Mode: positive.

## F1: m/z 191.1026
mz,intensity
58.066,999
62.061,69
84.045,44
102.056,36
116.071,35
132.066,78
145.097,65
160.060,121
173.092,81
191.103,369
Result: Ion C7H15N2O4+, likely [M+H]+ of C7H14N2O4; structure open. Class: Carboxylic acids and derivatives. RT = 55 s.
Peak assignments: 58.066 = C3H8N+; 62.061 = C2H8NO+; 84.045 = C4H6NO+; 132.066 = C5H10NO3+; 145.097 = C6H13N2O2+; 160.060 = C6H10NO4+; 173.092 = C7H13N2O3+; 191.103 = C7H15N2O4+ (precursor)

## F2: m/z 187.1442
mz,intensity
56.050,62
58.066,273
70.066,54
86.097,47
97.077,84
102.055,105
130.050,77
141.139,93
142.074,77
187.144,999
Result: The ion is C9H19N2O2+. RT = 63 s.
Peak assignments: 56.050 = C3H6N+; 58.066 = C3H8N+; 70.066 = C4H8N+; 86.097 = C5H12N+; 97.077 = C5H9N2+; 102.055 = C4H8NO2+; 141.139 = C8H17N2+; 187.144 = C9H19N2O2+ (precursor)

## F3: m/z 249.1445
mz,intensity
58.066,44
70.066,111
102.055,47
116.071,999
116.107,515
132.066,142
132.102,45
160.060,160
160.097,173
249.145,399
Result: The ion is C10H21N2O5+. RT = 64 s.
Peak assignments: 58.066 = C3H8N+; 70.066 = C4H8N+; 102.055 = C4H8NO2+; 116.071 = C5H10NO2+; 116.107 = C6H14NO+; 132.066 = C5H10NO3+; 132.102 = C6H14NO2+; 160.060 = C6H10NO4+; 160.097 = C7H14NO3+; 249.145 = C10H21N2O5+ (precursor)

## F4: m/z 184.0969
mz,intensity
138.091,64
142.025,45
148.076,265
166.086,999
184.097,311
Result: Ion C9H14NO3+, likely [M+H]+ of C9H13NO3; structure open. RT = 79 s.
Peak assignments: 138.091 = C8H12NO+; 148.076 = C9H10NO+; 166.086 = C9H12NO2+; 184.097 = C9H14NO3+ (precursor)
Structure candidates for C9H13NO3 [M+H]+, most likely first: Epinephrine, CNCC(O)c1ccc(O)c(O)c1: 0.29; something else: 0.71

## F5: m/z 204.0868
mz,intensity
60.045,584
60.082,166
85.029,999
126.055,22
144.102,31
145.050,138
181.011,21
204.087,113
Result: The ion is C8H14NO5+. RT = 107 s.
Peak assignments: 60.045 = C2H6NO+; 60.082 = C3H10N+; 85.029 = C4H5O2+; 145.050 = C6H9O4+; 204.087 = C8H14NO5+ (precursor)

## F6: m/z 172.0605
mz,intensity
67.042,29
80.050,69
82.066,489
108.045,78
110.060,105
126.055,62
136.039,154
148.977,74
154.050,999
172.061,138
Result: The ion is C7H10NO4+. RT = 123 s.
Peak assignments: 80.050 = C5H6N+; 82.066 = C5H8N+; 108.045 = C6H6NO+; 110.060 = C6H8NO+; 126.055 = C6H8NO2+; 136.039 = C7H6NO2+; 154.050 = C7H8NO3+; 172.061 = C7H10NO4+ (precursor)

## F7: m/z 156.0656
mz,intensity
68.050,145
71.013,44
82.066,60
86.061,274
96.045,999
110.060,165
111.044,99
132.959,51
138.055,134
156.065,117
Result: The ion is C7H10NO3+. RT = 251 s.
Peak assignments: 68.050 = C4H6N+; 71.013 = C3H3O2+; 82.066 = C5H8N+; 86.061 = C4H8NO+; 96.045 = C5H6NO+; 110.060 = C6H8NO+; 111.044 = C6H7O2+; 138.055 = C7H8NO2+; 156.065 = C7H10NO3+ (precursor)
Structure candidates for C7H11NO4 [M+H-H2O]+, most likely first: 4-amino-5,6-dioxoheptanoic acid, CC(=O)C(=O)C(N)CCC(=O)O: 0.17; CC(=O)C(=O)NCCCC(=O)O (in silico): 0.03; something else: 0.80

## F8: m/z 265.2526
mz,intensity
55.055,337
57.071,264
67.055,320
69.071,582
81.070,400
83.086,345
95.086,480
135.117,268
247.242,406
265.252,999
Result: The ion is C18H33O+. RT = 274 s.
Peak assignments: 55.055 = C4H7+; 57.071 = C4H9+; 67.055 = C5H7+; 69.071 = C5H9+; 81.070 = C6H9+; 83.086 = C6H11+; 95.086 = C7H11+; 135.117 = C10H15+; 247.242 = C18H31+; 265.252 = C18H33O+ (precursor)

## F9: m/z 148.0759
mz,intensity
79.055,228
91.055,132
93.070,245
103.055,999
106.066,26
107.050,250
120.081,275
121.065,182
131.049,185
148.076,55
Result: The ion is C9H10NO+. RT = 283 s.
Peak assignments: 79.055 = C6H7+; 91.055 = C7H7+; 93.070 = C7H9+; 103.055 = C8H7+; 107.050 = C7H7O+; 120.081 = C8H10N+; 121.065 = C8H9O+; 131.049 = C9H7O+; 148.076 = C9H10NO+ (precursor)

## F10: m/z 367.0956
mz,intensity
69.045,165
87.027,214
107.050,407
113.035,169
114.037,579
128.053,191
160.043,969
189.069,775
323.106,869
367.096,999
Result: Ion C16H19N2O6S+, likely [M+H]+ of C16H18N2O6S; structure open. RT = 286 s.
Peak assignments: 69.045 = C3H5N2+; 87.027 = C4H7S+; 107.050 = C7H7O+; 113.035 = C4H5N2O2+; 114.037 = C5H8NS+; 128.053 = C6H10NS+; 160.043 = C6H10NO2S+; 189.069 = C7H13N2O2S+; 367.096 = C16H19N2O6S+ (precursor)

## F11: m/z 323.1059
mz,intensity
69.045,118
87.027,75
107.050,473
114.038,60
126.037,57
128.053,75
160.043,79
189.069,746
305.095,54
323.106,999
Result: Ion C15H19N2O4S+, likely [M+H]+ of C15H18N2O4S; structure open. RT = 287 s.
Peak assignments: 69.045 = C3H5N2+; 87.027 = C4H7S+; 107.050 = C7H7O+; 114.038 = C5H8NS+; 126.037 = C6H8NS+; 128.053 = C6H10NS+; 160.043 = C6H10NO2S+; 189.069 = C7H13N2O2S+; 323.106 = C15H19N2O4S+ (precursor)

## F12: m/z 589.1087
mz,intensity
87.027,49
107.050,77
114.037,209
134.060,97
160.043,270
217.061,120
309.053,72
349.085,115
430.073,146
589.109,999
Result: C20H20F3N8O8S+ fits the precursor and fragments; [M+H]+ of C20H19F3N8O8S. Structure not assigned. RT = 290 s.
Peak assignments: 87.027 = C4H7S+; 107.050 = C7H7O+; 134.060 = C8H8NO+; 589.109 = C20H20F3N8O8S+ (precursor)

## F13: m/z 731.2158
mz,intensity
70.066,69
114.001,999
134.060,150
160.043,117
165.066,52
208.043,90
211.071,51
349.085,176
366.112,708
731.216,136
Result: The ion is C32H39N6O10S2+. RT = 290 s.
Peak assignments: 70.066 = C4H8N+; 114.001 = C4H4NOS+; 134.060 = C8H8NO+; 160.043 = C6H10NO2S+; 165.066 = C8H9N2O2+; 208.043 = C10H10NO2S+; 731.216 = C32H39N6O10S2+ (precursor)

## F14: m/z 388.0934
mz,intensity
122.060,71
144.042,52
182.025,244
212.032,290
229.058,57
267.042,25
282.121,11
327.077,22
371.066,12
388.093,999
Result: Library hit: Amoxicillin; C16H19N3O5S; [M+Na]+; O=C(O)C1N2C(=O)C(NC(=O)C(N)c3ccc(O)cc3)C2SC1(C)C. RT = 290 s.
Peak assignments: 122.060 = C7H8NO+ from *C(N)c1ccc(O)cc1; 229.058 = C10H10N2NaO3+; 267.042 = C9H12N2NaO4S+; 388.093 = C16H19N3NaO5S+ (precursor)

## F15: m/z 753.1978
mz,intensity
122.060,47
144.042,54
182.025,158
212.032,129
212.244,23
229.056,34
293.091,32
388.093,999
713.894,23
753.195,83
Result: The ion is C32H38N6NaO10S2+. RT = 292 s.
Peak assignments: 122.060 = C7H8NO+; 144.042 = C7H7NNaO+; 753.195 = C32H38N6NaO10S2+ (precursor)

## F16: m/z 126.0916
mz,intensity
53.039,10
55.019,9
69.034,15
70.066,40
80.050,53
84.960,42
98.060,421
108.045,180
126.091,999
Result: The ion is C7H12NO+. Possibly formed in the source. RT = 297 s.
Peak assignments: 70.066 = C4H8N+; 80.050 = C5H6N+; 98.060 = C5H8NO+; 126.091 = C7H12NO+ (precursor)

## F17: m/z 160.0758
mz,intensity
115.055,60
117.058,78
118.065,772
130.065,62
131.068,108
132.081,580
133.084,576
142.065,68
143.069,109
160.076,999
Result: Ion C10H10NO+, likely [M+H]+ of C10H9NO; structure open. Class: Indoles and derivatives. RT = 301 s.
Peak assignments: 115.055 = C9H7+; 117.058 = C8H7N+•; 118.065 = C8H8N+; 130.065 = C9H8N+; 132.081 = C9H10N+; 142.065 = C10H8N+; 160.076 = C10H10NO+ (precursor)
Structure candidates for C10H9NO [M+H]+, most likely first: Indole-3-acetaldehyde, O=CCc1c[nH]c2ccccc12: 0.29; something else: 0.71

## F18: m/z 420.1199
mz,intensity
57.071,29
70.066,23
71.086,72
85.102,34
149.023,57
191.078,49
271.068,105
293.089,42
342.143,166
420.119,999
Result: The ion is C17H23N3NaO6S+. This ion alone may not settle the call. RT = 307 s.
Peak assignments: 57.071 = C4H9+; 70.066 = C4H8N+; 71.086 = C5H11+; 85.102 = C6H13+; 149.023 = C8H5O3+; 342.143 = C16H21N3NaO4+; 420.119 = C17H23N3NaO6S+ (precursor)

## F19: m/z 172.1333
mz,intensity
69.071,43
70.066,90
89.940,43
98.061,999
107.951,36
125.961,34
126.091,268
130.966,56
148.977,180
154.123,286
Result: The ion is C9H18NO2+. RT = 312 s.
Peak assignments: 69.071 = C5H9+; 70.066 = C4H8N+; 98.061 = C5H8NO+; 126.091 = C7H12NO+; 154.123 = C9H16NO+

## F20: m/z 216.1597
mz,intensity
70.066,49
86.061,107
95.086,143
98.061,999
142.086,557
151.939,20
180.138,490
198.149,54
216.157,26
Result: Ion C11H22NO3+, likely [M+H]+ of C11H21NO3; structure open. RT = 312 s.
Peak assignments: 70.066 = C4H8N+; 86.061 = C4H8NO+; 95.086 = C7H11+; 98.061 = C5H8NO+; 142.086 = C7H12NO2+; 180.138 = C11H18NO+; 198.149 = C11H20NO2+

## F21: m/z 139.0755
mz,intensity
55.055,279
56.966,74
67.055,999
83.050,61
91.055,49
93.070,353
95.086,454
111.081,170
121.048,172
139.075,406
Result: The ion is C8H11O2+. RT = 317 s.
Peak assignments: 55.055 = C4H7+; 67.055 = C5H7+; 83.050 = C5H7O+; 91.055 = C7H7+; 93.070 = C7H9+; 95.086 = C7H11+; 111.081 = C7H11O+; 139.075 = C8H11O2+ (precursor)

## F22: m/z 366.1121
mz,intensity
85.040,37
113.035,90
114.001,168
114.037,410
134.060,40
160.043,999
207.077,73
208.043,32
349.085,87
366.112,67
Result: Ion C16H20N3O5S+, likely [M+H]+ of C16H19N3O5S; structure open. RT = 320 s.
Peak assignments: 113.035 = C4H5N2O2+; 114.001 = C4H4NOS+; 114.037 = C5H8NS+; 160.043 = C6H10NO2S+; 207.077 = C10H11N2O3+; 366.112 = C16H20N3O5S+ (precursor)
Structure candidates for C16H19N3O5S [M+H]+, most likely first: amoxicillin diketopiperazine, CC1(C)SC(C2NC(=O)C(c3ccc(O)cc3)NC2=O)NC1C(=O)O: 0.18; something else: 0.82

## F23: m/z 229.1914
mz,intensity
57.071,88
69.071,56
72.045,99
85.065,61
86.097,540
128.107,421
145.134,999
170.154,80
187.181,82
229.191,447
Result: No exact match. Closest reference: a known compound, CCC(=O)NCCCCCNC(C)=O ([M+H]+ 201.1598), shifted by +28.0313 (+C2H4). So [M+H]+ of C12H24N2O2. The scaffold is a hypothesis. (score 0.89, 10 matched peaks). RT = 329 s.
Peak assignments: 69.071 = C5H9+; 72.045 = C3H6NO+; 85.065 = C5H9O+; 86.097 = C5H12N+; 128.107 = C7H14NO+; 145.134 = C7H17N2O+; 170.154 = C10H20NO+; 187.181 = C10H23N2O+; 229.191 = C12H25N2O2+ (precursor)

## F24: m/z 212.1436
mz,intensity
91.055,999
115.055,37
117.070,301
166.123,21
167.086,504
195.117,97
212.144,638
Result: The ion is C15H18N+. RT = 337 s.
Peak assignments: 91.055 = C7H7+; 117.070 = C9H9+; 167.086 = C13H11+; 195.117 = C15H15+; 212.144 = C15H18N+ (precursor)

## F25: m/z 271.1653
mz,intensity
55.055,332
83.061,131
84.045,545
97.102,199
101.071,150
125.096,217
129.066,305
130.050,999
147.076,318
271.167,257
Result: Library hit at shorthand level: FA 8:1 amide of glutamine | C13H22N2O4 | [M+H]+. The chain is known only by its carbons and double bonds. RT = 341 s.
Peak assignments: 55.055 = C4H7+; 83.061 = C4H7N2+; 84.045 = C4H6NO+; 97.102 = C7H13+; 101.071 = C4H9N2O+; 125.096 = C8H13O+; 129.066 = C5H9N2O2+; 130.050 = C5H8NO3+; 147.076 = C5H11N2O3+; 271.167 = C13H23N2O4+ (precursor)

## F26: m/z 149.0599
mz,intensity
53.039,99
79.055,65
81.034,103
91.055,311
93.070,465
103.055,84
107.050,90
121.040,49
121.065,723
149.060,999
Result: The ion is C9H9O2+. RT = 351 s.
Peak assignments: 53.039 = C4H5+; 79.055 = C6H7+; 81.034 = C5H5O+; 91.055 = C7H7+; 93.070 = C7H9+; 103.055 = C8H7+; 107.050 = C7H7O+; 121.065 = C8H9O+; 149.060 = C9H9O2+ (precursor)

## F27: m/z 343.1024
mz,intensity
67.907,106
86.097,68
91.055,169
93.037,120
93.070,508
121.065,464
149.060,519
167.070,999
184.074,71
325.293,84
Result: The ion is C15H19O9+. RT = 352 s.
Peak assignments: 91.055 = C7H7+; 93.070 = C7H9+; 121.065 = C8H9O+; 149.060 = C9H9O2+; 167.070 = C9H11O3+

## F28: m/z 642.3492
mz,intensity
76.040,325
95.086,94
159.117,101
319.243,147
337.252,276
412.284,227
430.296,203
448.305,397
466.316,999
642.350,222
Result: Ion C32H52NO12+, likely [M+H]+ of C32H51NO12; structure open. Class: Steroids and steroid derivatives. RT = 355 s.
Peak assignments: 76.040 = C2H6NO2+; 95.086 = C7H11+; 159.117 = C12H15+; 319.243 = C24H31+; 412.284 = C23H40O6+•; 430.296 = C26H40NO4+; 642.350 = C32H52NO12+ (precursor)
Structure candidates for C32H51NO12 [M+H]+, most likely first: CC(CCC(=O)NCC(=O)O)C1CCC2C3C(O)CC4CC(OC5OC(C(=O)O)C(O)C(O)C5O)CCC4(C)C3CC(O)C12C: 0.07; CC(CCC(=O)NCC(=O)O)C1CCC2C3CCC4CC(OC5OC(C(=O)O)C(O)C(O)C5O)CC(O)C4(C)C3CC(O)C12C: 0.06; CC(CCC(=O)NCC(=O)O)C1CCC2C3C(OC4OC(C(=O)O)C(O)C(O)C4O)C(O)C4CC(O)CCC4(C)C3CCC12C (in silico): 0.04; CC(CCC(=O)NCC(=O)O)C1CCC2C3C(O)C(OC4OC(C(=O)O)C(O)C(O)C4O)C4CC(O)CCC4(C)C3CCC12C (in silico): 0.04; something else: 0.79

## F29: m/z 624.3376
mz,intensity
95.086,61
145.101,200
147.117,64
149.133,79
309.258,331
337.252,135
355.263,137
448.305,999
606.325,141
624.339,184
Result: The ion is C32H50NO11+. Class: Steroids and steroid derivatives. RT = 366 s.
Peak assignments: 95.086 = C7H11+; 145.101 = C11H13+; 147.117 = C11H15+; 149.133 = C11H17+; 355.263 = C24H35O2+; 624.339 = C32H50NO11+ (precursor)

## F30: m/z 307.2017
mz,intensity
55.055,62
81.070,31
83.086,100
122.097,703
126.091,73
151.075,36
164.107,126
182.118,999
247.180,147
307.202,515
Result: Ion formula probably C17H27N2O3+. RT = 380 s.
Peak assignments: 55.055 = C4H7+; 83.086 = C6H11+; 122.097 = C8H12N+; 126.091 = C7H12NO+; 164.107 = C10H14NO+; 182.118 = C10H16NO2+; 307.202 = C17H27N2O3+ (precursor)

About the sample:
Species: Homo sapiens
Study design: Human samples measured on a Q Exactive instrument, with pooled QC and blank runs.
Method: Q Exactive
Title: data grenoble-08-06-2020-blabla
